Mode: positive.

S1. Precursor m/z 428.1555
114.0916 ... 9999
393.1198 ... 5620
375.1079 ... 4213 [C19H19O8+ (2 H2O + NH3 lost)]
411.1303 ... 3691 [C19H23O10+ (NH3 lost)]
347.1135 ... 3591 [C18H19O7+ (CH7NO3 lost)]
396.1775 ... 3376
365.1252 ... 2505
329.1027 ... 2394 [C18H17O6+ (CH9NO4 lost)]
148.0760 ... 1979
301.1078 ... 1806 [C17H17O5+ (C2H9NO5 lost)]
357.0976 ... 1712 [C19H17O7+ (H9NO3 lost)]
375.1462 ... 1691
198.0764 ... 1483 [C9H12NO4+]
227.1054 ... 1463
277.1191 ... 1461
319.1201 ... 1322
283.0968 ... 1306 [C17H15O4+ (C2H11NO6 lost)]
357.1344 ... 1293
Assignment: The ion is C19H26NO10+. RT = 2.7 min

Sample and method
Source given for the study: environmental samples
Mass spectrometer: Q Exactive
Study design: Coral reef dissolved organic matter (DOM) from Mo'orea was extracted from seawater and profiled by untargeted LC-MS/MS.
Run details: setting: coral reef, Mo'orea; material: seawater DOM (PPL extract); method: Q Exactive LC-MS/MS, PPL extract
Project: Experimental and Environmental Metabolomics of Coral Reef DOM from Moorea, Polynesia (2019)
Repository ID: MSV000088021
